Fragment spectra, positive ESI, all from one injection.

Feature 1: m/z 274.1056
* 274.1052 -> 100 C13H17NNaO4+ (precursor),
* 86.0966 -> 26 C5H12N+,
* 239.0914 -> 25,
* 132.1020 -> 17 C6H14NO2+,
* 74.0604 -> 15 C3H8NO+,
* 165.0548 -> 14 C9H9O3+,
* 123.0445 -> 13 C7H7O2+,
* 151.0756 -> 13 C9H11O2+,
* 58.0657 -> 11 C3H8N+,
* 109.0649 -> 9 C7H9O+
ID: Ion C13H17NNaO4+, likely [M+Na]+ of C13H17NO4; structure open. Class: Carboxylic acids and derivatives. This ion alone may not settle the call. (p = 0.90). Elutes at 2.1 min.

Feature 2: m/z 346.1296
* 91.0544 -> 100 C7H7+,
* 165.0549 -> 63 C9H9O3+,
* 136.0760 -> 48 C8H10NO+,
* 182.0814 -> 44 C9H12NO3+,
* 119.0494 -> 31 C8H7O+,
* 201.1236 -> 24,
* 155.1181 -> 20,
* 123.0442 -> 20 C7H7O2+,
* 147.0443 -> 13 C9H7O2+,
* 328.1660 -> 9
ID: Best ion formula, uncertain: C18H20NO6+. Class: Carboxylic acids and derivatives. (p = 0.80). Elutes at 2.1 min.

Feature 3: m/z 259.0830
* 259.0829 -> 100 C12H11N4O3+ (precursor),
* 188.0820 -> 11 C10H10N3O+,
* 232.0720 -> 11 C11H10N3O3+,
* 216.0769 -> 2 C11H10N3O2+,
* 170.0715 -> 2 C10H8N3+,
* 214.0614 -> 2 C11H8N3O2+,
* 233.0756 -> 1,
* 189.0852 -> 1,
* 234.0878 -> 1,
* 241.0717 -> 1 C12H9N4O2+
ID: Ion C12H11N4O3+, likely [M+H]+ of C12H10N4O3; structure open. Class: Pteridines and derivatives. (p = 0.97). Elutes at 2.2 min.
Chance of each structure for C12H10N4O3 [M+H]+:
- 8-methoxy-7-methyl-1H-benzo[g]pteridine-2,4-dione, COc1cc2nc3[nH]c(=O)[nH]c(=O)c3nc2cc1C: 0.10
- 11-hydroxylumichrome, Cc1cc2nc3[nH]c(=O)[nH]c(=O)c3nc2cc1CO: 0.07
- none of these: 0.83

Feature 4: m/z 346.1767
* 201.1236 -> 100 C9H17N2O3+,
* 346.1766 -> 86 C18H24N3O4+ (precursor),
* 155.1181 -> 82 C8H15N2O+,
* 328.1660 -> 40 C18H22N3O3+,
* 84.0810 -> 26 C5H10N+,
* 128.0708 -> 24 C6H10NO2+,
* 142.0865 -> 22 C7H12NO2+,
* 113.1075 -> 22 C6H13N2+,
* 267.2069 -> 20,
* 91.0544 -> 17 C7H7+
ID: Best ion formula, uncertain: C18H24N3O4+. (p = 0.70). Elutes at 2.2 min.
Chance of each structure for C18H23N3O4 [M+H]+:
- CC(=O)NC(CCCCNCC(=O)c1c[nH]c2ccccc12)C(=O)O (in silico): 0.16
- none of these: 0.84

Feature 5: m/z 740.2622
* 177.0549 -> 100 C10H9O3+,
* 309.0973 -> 43 C15H17O7+,
* 145.0286 -> 12 C9H5O2+,
* 178.0582 -> 10,
* 97.0286 -> 8 C5H5O2+,
* 310.1004 -> 6,
* 115.0392 -> 6 C5H7O3+,
* 69.0340 -> 4 C4H5O+,
* 195.0655 -> 3,
* 73.0287 -> 1
ID: Ion C30H46NO20+, likely [M+NH4]+ of C30H42O20; structure open. Class: Cinnamic acids and derivatives. (p = 1.00). Elutes at 2.3 min.
Chance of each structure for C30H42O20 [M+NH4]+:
- COc1cc(C=CC(=O)OCC2OC(OC3C(O)COC(OC4COC(OC5COC(O)C(O)C5O)C(O)C4O)C3O)C(O)C2O)ccc1O: 0.09
- COc1cc(C=CC(=O)OCC2OC(OC3C(O)COC(OC4COC(O)C(O)C4O)C3O)C(OC3OCC(O)C(O)C3O)C2O)ccc1O: 0.07
- COc1cc(C=CC(=O)OCC2OC(OC3C(OC4OCC(O)C(O)C4O)COC(OC(CO)C(O)C(O)C=O)C3O)C(O)C2O)ccc1O: 0.04
- none of these: 0.80

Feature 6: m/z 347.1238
* 347.1238 -> 100 C17H19N2O6+ (precursor),
* 287.1027 -> 37 C15H15N2O4+,
* 284.0918 -> 28 C16H14NO4+,
* 268.0972 -> 24 C16H14NO3+,
* 241.0971 -> 24 C14H13N2O2+,
* 301.1186 -> 24 C16H17N2O4+,
* 187.1441 -> 22,
* 164.0708 -> 20 C9H10NO2+,
* 226.0864 -> 20 C14H12NO2+,
* 269.0919 -> 17 C15H13N2O3+
ID: Best ion formula, uncertain: C17H19N2O6+. (p = 0.84). Elutes at 2.3 min.

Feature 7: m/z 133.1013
* 133.1014 -> 100 C10H13+ (precursor),
* 105.0700 -> 80 C8H9+,
* 91.0544 -> 57 C7H7+,
* 86.0967 -> 8,
* 131.0859 -> 7,
* 106.0733 -> 6,
* 92.0576 -> 4,
* 55.0548 -> 3,
* 125.0027 -> 2,
* 79.0544 -> 2
ID: Composition C10H13+; not identified further. May be an in-source fragment. (p = 1.00). Elutes at 2.3 min.

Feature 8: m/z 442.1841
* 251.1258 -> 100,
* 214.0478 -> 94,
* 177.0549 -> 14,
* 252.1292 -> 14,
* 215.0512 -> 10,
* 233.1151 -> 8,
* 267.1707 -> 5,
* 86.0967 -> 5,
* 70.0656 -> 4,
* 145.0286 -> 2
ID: No confident match or formula. Elutes at 2.3 min.

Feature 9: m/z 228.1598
* 133.1014 -> 100 C10H13+,
* 151.1120 -> 35 C10H15O+,
* 193.1225 -> 30 C12H17O2+,
* 147.1171 -> 17 C11H15+,
* 183.0919 -> 12,
* 175.1119 -> 12 C12H15O+,
* 131.0858 -> 12 C10H11+,
* 155.0705 -> 11 C8H11O3+,
* 211.1336 -> 10 C12H19O3+,
* 91.0544 -> 10 C7H7+
ID: Composition C12H22NO3+; not identified further. (p = 1.00). Elutes at 2.3 min.

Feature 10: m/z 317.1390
* 123.0443 -> 100 C7H7O2+,
* 175.0756 -> 80 C11H11O2+,
* 109.1014 -> 62 C8H13+,
* 149.0600 -> 55 C9H9O2+,
* 299.1281 -> 45 C18H19O4+,
* 163.0757 -> 23 C10H11O2+,
* 150.0634 -> 21,
* 137.0601 -> 15 C8H9O2+,
* 271.1078 -> 15,
* 86.0966 -> 12
ID: Precursor ion composition C18H21O5+; no structure assigned. Elutes at 2.4 min.

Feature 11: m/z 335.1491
* 123.0442 -> 100 C7H7O2+,
* 175.0756 -> 67 C11H11O2+,
* 299.1281 -> 41 C18H19O4+,
* 149.0599 -> 28 C9H9O2+,
* 138.0914 -> 27,
* 163.0757 -> 18 C10H11O2+,
* 196.0973 -> 17,
* 274.1194 -> 16,
* 200.0917 -> 15,
* 137.0599 -> 14 C8H9O2+
ID: Ion C18H23O6+, likely [M+H]+ of C18H22O6; structure open. (p = 0.90). Elutes at 2.4 min.

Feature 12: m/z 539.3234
* 129.1388 -> 100 C7H17N2+,
* 191.0704 -> 90 C11H11O3+,
* 147.0442 -> 85 C9H7O2+,
* 112.1122 -> 80 C7H14N+,
* 248.1285 -> 49 C14H18NO3+,
* 539.3223 -> 29 C30H43N4O5+ (precursor),
* 204.1020 -> 25 C12H14NO2+,
* 319.2021 -> 22 C18H27N2O3+,
* 151.0757 -> 20 C9H11O2+,
* 72.0812 -> 19 C4H10N+
ID: Ion C30H43N4O5+, likely [M+H]+ of C30H42N4O5; structure open. (p = 0.96). Elutes at 2.4 min.
Chance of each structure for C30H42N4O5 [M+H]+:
- COc1ccc(C=CC(=O)N2CCCCNCCCNC(c3ccc(O)cc3)CC(=O)NCCC2)cc1OC (in silico): 0.13
- none of these: 0.87

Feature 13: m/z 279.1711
* 120.0810 -> 100 C8H10N+,
* 86.0966 -> 40 C5H12N+,
* 121.0844 -> 7,
* 149.0236 -> 4,
* 279.1705 -> 4 C15H23N2O3+ (precursor),
* 166.0866 -> 4,
* 171.1260 -> 3,
* 87.1000 -> 3,
* 233.1653 -> 2 C14H21N2O+,
* 132.1023 -> 2 C6H14NO2+
ID: Putatively H-Phe-Leu-OH (C15H22N2O3, [M+H]+): CC(C)CC(NC(=O)C(N)Cc1ccccc1)C(=O)O The spectrum does not separate it from Phenylalanylisoleucine (CCC(C)C(NC(=O)C(N)Cc1ccccc1)C(=O)O). (Carboxylic acids and derivatives). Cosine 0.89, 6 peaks. Elutes at 2.5 min.

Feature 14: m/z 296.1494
* 100.0758 -> 100 C5H10NO+,
* 137.0600 -> 22 C8H9O2+,
* 179.0705 -> 10 C10H11O3+,
* 101.0792 -> 8,
* 118.0863 -> 7 C5H12NO2+,
* 101.0599 -> 4 C5H9O2+,
* 147.0443 -> 4,
* 263.0947 -> 2,
* 81.0701 -> 2,
* 120.9743 -> 2
ID: Ion C15H22NO5+, likely [M+H]+ of C15H21NO5; structure open. Class: Phenols. (p = 0.99). Elutes at 2.5 min.
Chance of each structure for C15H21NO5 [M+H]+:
- COc1cc(CCC(=O)NCCCCC(=O)O)ccc1O (in silico): 0.20
- none of these: 0.80

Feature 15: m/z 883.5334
* 206.1178 -> 100 C12H16NO2+,
* 442.2706 -> 91 C25H36N3O4+,
* 72.0811 -> 58 C4H10N+,
* 443.2738 -> 25,
* 205.1336 -> 20 C12H17N2O+,
* 207.1213 -> 12,
* 276.2078 -> 12 C16H26N3O+,
* 277.1912 -> 8 C16H25N2O2+,
* 107.0492 -> 8 C7H7O+,
* 294.2180 -> 6 C16H28N3O2+
ID: Composition C50H71N6O8+; not identified further. (p = 0.91). Elutes at 2.5 min.

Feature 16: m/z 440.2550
* 206.1178 -> 100 C12H16NO2+,
* 147.0443 -> 42 C9H7O2+,
* 72.0812 -> 38 C4H10N+,
* 294.2180 -> 25 C16H28N3O2+,
* 440.2549 -> 13 C25H34N3O4+ (precursor),
* 277.1914 -> 11 C16H25N2O2+,
* 107.0493 -> 10,
* 205.1338 -> 10 C12H17N2O+,
* 149.0600 -> 7 C9H9O2+,
* 223.1444 -> 7 C12H19N2O2+
ID: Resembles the [M+H]+ spectrum of Dicoumaroyl Spermidine (O=C(C=Cc1ccc(O)cc1)NCCCCNCCCNC(=O)C=Cc1ccc(O)cc1, m/z 438.2387); the precursor differs by +H2. Formula C25H33N3O4, [M+H]+. The scaffold is a hypothesis. Elutes at 2.6 min.

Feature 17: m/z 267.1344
* 162.0552 -> 100 C9H8NO2+,
* 222.0765 -> 54 C11H12NO4+,
* 190.0501 -> 31 C10H8NO3+,
* 163.0585 -> 9,
* 223.0801 -> 7,
* 191.0536 -> 4,
* 163.0752 -> 3,
* 105.0335 -> 3,
* 100.0758 -> 3,
* 123.0807 -> 2
ID: Composition C13H19N2O4+; not identified further. (p = 0.97). Elutes at 2.6 min.

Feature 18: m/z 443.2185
* 177.0549 -> 100 C10H9O3+,
* 206.1178 -> 45 C12H16NO2+,
* 267.1707 -> 32 C14H23N2O3+,
* 145.0286 -> 29 C9H5O2+,
* 72.0812 -> 28 C4H10N+,
* 250.1442 -> 13 C14H20NO3+,
* 178.0582 -> 11,
* 207.1212 -> 11,
* 137.0599 -> 8 C8H9O2+,
* 107.0493 -> 7 C7H7O+
ID: Composition C24H31N2O6+; not identified further. Class: Cinnamic acids and derivatives. (p = 0.98). Elutes at 2.6 min.

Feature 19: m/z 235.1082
* 235.1081 -> 100 C12H15N2O3+ (precursor),
* 217.0976 -> 65 C12H13N2O2+,
* 191.0817 -> 40 C10H11N2O2+,
* 189.1025 -> 12 C11H13N2O+,
* 147.0919 -> 9 C9H11N2+,
* 218.1011 -> 9,
* 192.0851 -> 5,
* 161.1078 -> 3 C10H13N2+,
* 173.0713 -> 2,
* 148.0953 -> 1
ID: Composition C12H15N2O3+; not identified further. (p = 1.00). Elutes at 2.6 min.

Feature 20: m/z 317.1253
* 299.1143 -> 100 C15H15N4O3+,
* 300.1180 -> 18,
* 228.1136 -> 16 C13H14N3O+,
* 271.1081 -> 15,
* 285.0987 -> 12 C14H13N4O3+,
* 214.0978 -> 10 C12H12N3O+,
* 274.1188 -> 9 C14H16N3O3+,
* 317.1250 -> 7 C15H17N4O4+ (precursor),
* 159.0920 -> 7 C10H11N2+,
* 198.1031 -> 6 C12H12N3+
ID: Ion C15H17N4O4+, likely [M+H]+ of C15H16N4O4; structure open. Class: Pteridines and derivatives. (p = 0.93). Elutes at 2.7 min.

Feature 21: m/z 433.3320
* 433.3318 -> 100 C27H45O4+ (precursor),
* 99.0806 -> 56 C6H11O+,
* 81.0702 -> 52 C6H9+,
* 147.1172 -> 36 C11H15+,
* 127.1120 -> 29 C8H15O+,
* 109.1014 -> 20 C8H13+,
* 287.2013 -> 15 C19H27O2+,
* 95.0856 -> 15 C7H11+,
* 69.0703 -> 13 C5H9+,
* 253.1953 -> 12
ID: Composition C27H45O4+; not identified further. Class: Steroids and steroid derivatives. (p = 1.00). Elutes at 2.7 min.

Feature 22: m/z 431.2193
* 216.1235 -> 100 C10H18NO4+,
* 236.1285 -> 39 C13H18NO3+,
* 72.0812 -> 38 C4H10N+,
* 123.1170 -> 34 C9H15+,
* 159.0655 -> 31 C7H11O4+,
* 250.1441 -> 26 C14H20NO3+,
* 253.1550 -> 26 C13H21N2O3+,
* 267.1708 -> 23 C14H23N2O3+,
* 81.0701 -> 21 C6H9+,
* 70.0656 -> 20 C4H8N+
ID: Ion C23H31N2O6+, likely [M+H]+ of C23H30N2O6; structure open. Class: Phenols. (p = 0.92). Elutes at 2.7 min.
Chance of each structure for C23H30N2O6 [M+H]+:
- COc1cc(CCC(=O)NCCCCNC(=O)CCc2ccc(O)c(O)c2)ccc1O (in silico): 0.18
- none of these: 0.82

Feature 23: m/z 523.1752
* 177.0549 -> 100 C10H9O3+,
* 267.1707 -> 48 C14H23N2O3+,
* 145.0286 -> 27 C9H5O2+,
* 250.1442 -> 21 C14H20NO3+,
* 72.0812 -> 19 C4H10N+,
* 178.0583 -> 14,
* 86.0967 -> 14 C5H12N+,
* 313.1765 -> 12 C15H25N2O5+,
* 137.0600 -> 11 C8H9O2+,
* 248.1287 -> 10 C14H18NO3+
ID: Ion C24H31N2O9S+, likely [M+H]+ of C24H30N2O9S; structure open. Class: Cinnamic acids and derivatives. (p = 0.90). Elutes at 2.8 min.
Chance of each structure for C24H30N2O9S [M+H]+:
- COc1cc(CCC(=O)NCCCCNC(=O)C=Cc2ccc(OS(=O)(=O)O)c(OC)c2)ccc1O (in silico): 0.18
- none of these: 0.82

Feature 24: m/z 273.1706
* 173.1327 -> 100 C13H17+,
* 209.1540 -> 71 C13H21O2+,
* 95.0857 -> 57 C7H11+,
* 191.1432 -> 53 C13H19O+,
* 81.0702 -> 47 C6H9+,
* 67.0547 -> 38 C5H7+,
* 255.1596 -> 36 C14H23O4+,
* 219.1382 -> 35 C14H19O2+,
* 237.1486 -> 29 C14H21O3+,
* 131.0858 -> 24 C10H11+
ID: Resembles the [M+H]+ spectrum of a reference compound (O=C(O)CCCCCCCCCCC(=O)CCCCC(=O)O, m/z 315.2166); the precursor differs by -C3H6. Formula C14H24O5, [M+H]+. Treat the relationship as a lead only. Elutes at 2.8 min.

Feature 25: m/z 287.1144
* 175.0869 -> 100 C10H11N2O+,
* 230.0928 -> 67 C12H12N3O2+,
* 273.0985 -> 24 C13H13N4O3+,
* 186.1028 -> 20 C11H12N3+,
* 255.0882 -> 11 C13H11N4O2+,
* 176.0902 -> 11,
* 257.1036 -> 10 C13H13N4O2+,
* 231.0964 -> 9,
* 157.0764 -> 9 C10H9N2+,
* 243.0881 -> 7 C12H11N4O2+
ID: Ion C14H15N4O3+, likely [M+H]+ of C14H14N4O3; structure open. Class: Pteridines and derivatives. (p = 0.94). Elutes at 2.9 min.
Chance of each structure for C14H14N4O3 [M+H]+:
- 10-(methoxymethyl)-7,8-dimethylbenzo[g]pteridine-2,4-dione, COCn1c2nc(=O)[nH]c(=O)c-2nc2cc(C)c(C)cc21: 0.32
- 10-(2-hydroxyethyl)-7,8-dimethylbenzo[g]pteridine-2,4-dione, Cc1cc2nc3c(=O)[nH]c(=O)nc-3n(CCO)c2cc1C: 0.08
- COCn1c(=O)nc(O)c2nc3cc(C)c(C)cc3nc21 (in silico): 0.04
- Cc1cc2c(cc1C)[n+]([O-])c1c(=O)n(C)c(=O)nc-1n2C: 0.03
- none of these: 0.53

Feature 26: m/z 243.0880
* 243.0881 -> 100 C12H11N4O2+ (precursor),
* 172.0872 -> 15 C10H10N3+,
* 216.0771 -> 12 C11H10N3O2+,
* 200.0821 -> 3 C11H10N3O+,
* 131.0494 -> 2,
* 198.0664 -> 2 C11H8N3O+,
* 217.0810 -> 1,
* 173.0904 -> 1,
* 121.1014 -> 1,
* 169.0863 -> 1
ID: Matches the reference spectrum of lumichrome. Formula C12H10N4O2, ion [M+H]+, structure Cc1cc2nc3[nH]c(=O)[nH]c(=O)c3nc2cc1C. Belongs to Organoheterocyclic compounds > Pteridines and derivatives. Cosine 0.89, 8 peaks. Elutes at 2.9 min.

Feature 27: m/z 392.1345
* 149.0236 -> 100 C8H5O3+,
* 357.0975 -> 80 C19H17O7+,
* 86.0967 -> 48,
* 175.0757 -> 31 C11H11O2+,
* 297.0763 -> 24 C17H13O5+,
* 235.0969 -> 23 C13H15O4+,
* 163.0757 -> 23 C10H11O2+,
* 120.0809 -> 20,
* 358.1012 -> 20,
* 203.0704 -> 19 C12H11O3+
ID: Composition C19H22NO8+; not identified further. (p = 0.99). Elutes at 3.0 min.

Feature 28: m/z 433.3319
* 433.3316 -> 100 C27H45O4+ (precursor),
* 181.0497 -> 72 C9H9O4+,
* 81.0701 -> 58 C6H9+,
* 99.0806 -> 47 C6H11O+,
* 271.2061 -> 42 C19H27O+,
* 167.0705 -> 40 C9H11O3+,
* 233.0812 -> 36,
* 253.1955 -> 35,
* 109.1014 -> 35 C8H13+,
* 127.1119 -> 31 C8H15O+
ID: Formula only (level 4): ion C27H45O4+; adduct uncertain. Elutes at 3.0 min.

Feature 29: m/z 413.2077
* 177.0549 -> 100 C10H9O3+,
* 147.0443 -> 99 C9H7O2+,
* 267.1707 -> 61 C14H23N2O3+,
* 237.1601 -> 30 C13H21N2O2+,
* 145.0287 -> 27 C9H5O2+,
* 250.1442 -> 24 C14H20NO3+,
* 72.0812 -> 15 C4H10N+,
* 220.1336 -> 11 C13H18NO2+,
* 178.0582 -> 10,
* 268.1742 -> 10
ID: Ion C23H29N2O5+, likely [M+H]+ of C23H28N2O5; structure open. Class: Cinnamic acids and derivatives. (p = 0.97). Elutes at 3.0 min.
Chance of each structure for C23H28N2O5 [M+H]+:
- COc1cc(C=CC(=O)NCCCCNC(=O)CCc2ccc(O)cc2)ccc1O (in silico): 0.16
- none of these: 0.84

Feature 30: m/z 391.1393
* 149.0237 -> 100 C8H5O3+,
* 151.0392 -> 29 C8H7O3+,
* 137.0601 -> 22 C8H9O2+,
* 149.0601 -> 16 C9H9O2+,
* 57.0705 -> 12 C4H9+,
* 195.0655 -> 12 C10H11O4+,
* 71.0860 -> 12 C5H11+,
* 161.0601 -> 9 C10H9O2+,
* 178.0627 -> 8,
* 121.1015 -> 7 C9H13+
ID: Ion C20H23O8+, likely [M+H]+ of C20H22O8; structure open. (p = 0.93). Elutes at 3.1 min.

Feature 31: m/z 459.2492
* 86.0967 -> 100 C5H12N+,
* 281.1865 -> 65 C15H25N2O3+,
* 137.0600 -> 39 C8H9O2+,
* 264.1599 -> 28 C15H22NO3+,
* 282.1900 -> 11,
* 459.2497 -> 8 C25H35N2O6+ (precursor),
* 179.0706 -> 7 C10H11O3+,
* 69.0703 -> 7 C5H9+,
* 103.1232 -> 6 C5H15N2+,
* 87.1000 -> 5
ID: Ion C25H35N2O6+, likely [M+H]+ of C25H34N2O6; structure open. Class: Phenols. (p = 0.95). Elutes at 3.1 min.
Chance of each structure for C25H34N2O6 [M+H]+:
- COc1cc(CCC(=O)NCCCCCNC(=O)CCc2ccc(O)c(OC)c2)ccc1O (in silico): 0.18
- COc1ccc(CCC(=O)NCCCCCNC(=O)CCc2ccc(OC)c(O)c2)cc1O (in silico): 0.03
- none of these: 0.79

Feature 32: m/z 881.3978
* 177.0549 -> 100 C10H9O3+,
* 265.1551 -> 38 C14H21N2O3+,
* 145.0286 -> 15 C9H5O2+,
* 178.0582 -> 10,
* 441.2025 -> 9 C24H29N2O6+,
* 266.1586 -> 6,
* 248.1285 -> 5 C14H18NO3+,
* 291.1342 -> 4,
* 442.2058 -> 2,
* 72.0812 -> 2
ID: Composition C48H57N4O12+; not identified further. Class: Cinnamic acids and derivatives. (p = 0.97). Elutes at 3.2 min.
Chance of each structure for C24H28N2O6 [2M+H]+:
- Diferuloyl putrescine, COc1cc(C=CC(=O)NCCCCNC(=O)C=Cc2ccc(O)c(OC)c2)ccc1O: 0.30
- none of these: 0.70

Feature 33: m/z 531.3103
* 126.0222 -> 100 C2H8NO3S+,
* 478.2626 -> 24,
* 353.2481 -> 23,
* 335.2374 -> 17,
* 243.1748 -> 11 C17H23O+,
* 208.0640 -> 11 C7H14NO4S+,
* 229.1591 -> 9 C16H21O+,
* 133.1013 -> 8 C10H13+,
* 159.1170 -> 7 C12H15+,
* 479.2661 -> 6
ID: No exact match. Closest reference: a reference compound, CC(CCC(=O)NCCS(=O)(=O)O)C1CCC2C3CCC4CC(=O)CCC4(C)C3CC(O)C12C ([M+NH4]+ 515.3149), shifted by +15.9949 (+O). Formula C26H43NO7S, [M+NH4]+. Treat the relationship as a lead only. Elutes at 3.3 min.

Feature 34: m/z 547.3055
* 126.0222 -> 100 C2H8NO3S+,
* 208.0641 -> 18 C7H14NO4S+,
* 512.2682 -> 12,
* 494.2580 -> 12,
* 476.2472 -> 10,
* 105.0701 -> 10 C8H9+,
* 351.2324 -> 9,
* 323.2374 -> 9,
* 147.1172 -> 8 C11H15+,
* 369.2431 -> 8
ID: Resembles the [M+NH4]+ spectrum of taurohyocholic acid (CC(CCC(=O)NCCS(=O)(=O)O)C1CCC2C3C(O)C(O)C4CC(O)CCC4(C)C3CCC12C, m/z 533.3255); the precursor differs by +O -H2. Ion C26H47N2O8S+, neutral C26H43NO8S. The formula is firmer than the structure. Elutes at 3.3 min.

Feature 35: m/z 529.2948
* 126.0222 -> 100 C2H8NO3S+,
* 387.2538 -> 17,
* 333.2222 -> 17,
* 95.0856 -> 13 C7H11+,
* 119.0856 -> 12 C9H11+,
* 209.1328 -> 11,
* 121.1013 -> 11 C9H13+,
* 208.0642 -> 10 C7H14NO4S+,
* 476.2474 -> 10,
* 145.1013 -> 10 C11H13+
ID: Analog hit: taurohyocholic acid | CC(CCC(=O)NCCS(=O)(=O)O)C1CCC2C3C(O)C(O)C4CC(O)CCC4(C)C3CCC12C | [M+NH4]+ | delta -4.0313 | -H4. Formula C26H41NO7S, [M+NH4]+. The formula is firmer than the structure. Elutes at 3.3 min.

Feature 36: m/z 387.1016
* 147.0443 -> 100 C9H7O2+,
* 144.0811 -> 98 C10H10N+,
* 227.0013 -> 44 C9H7O5S+,
* 145.0843 -> 9,
* 148.0475 -> 8,
* 290.1179 -> 5 C19H16NO2+,
* 81.0702 -> 5 C6H9+,
* 126.0224 -> 4 C2H8NO3S+,
* 228.0048 -> 4,
* 95.0857 -> 4
ID: Ion C19H19N2O5S+, likely [M+H]+ of C19H18N2O5S; structure open. (p = 0.98). Elutes at 3.4 min.
Chance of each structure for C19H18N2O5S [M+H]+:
- O=C(C=Cc1ccc(OS(=O)(=O)O)cc1)NCCc1c[nH]c2ccccc12 (in silico): 0.22
- none of these: 0.78

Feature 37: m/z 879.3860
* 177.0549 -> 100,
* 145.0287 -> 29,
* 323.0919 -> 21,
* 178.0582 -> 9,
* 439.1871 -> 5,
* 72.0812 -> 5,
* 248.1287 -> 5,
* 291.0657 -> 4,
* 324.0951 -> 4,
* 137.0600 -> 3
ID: Not annotated. Elutes at 3.5 min.

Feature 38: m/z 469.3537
* 255.2111 -> 100 C19H27+,
* 115.0756 -> 100 C6H11O2+,
* 69.0703 -> 76 C5H9+,
* 253.1955 -> 67 C19H25+,
* 271.2062 -> 57,
* 379.3004 -> 43 C27H39O+,
* 97.0650 -> 38 C6H9O+,
* 397.3104 -> 30 C27H41O2+,
* 303.0503 -> 30,
* 109.1014 -> 28 C8H13+
ID: Ion C27H49O6+, likely [M+H]+ of C27H48O6; structure open. Class: Steroids and steroid derivatives. (p = 0.97). Elutes at 3.5 min.

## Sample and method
Source: Mus musculus
Instrument: Q Exactive
This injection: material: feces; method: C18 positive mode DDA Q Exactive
Study: Maternal Infant Mouse Antibiotics
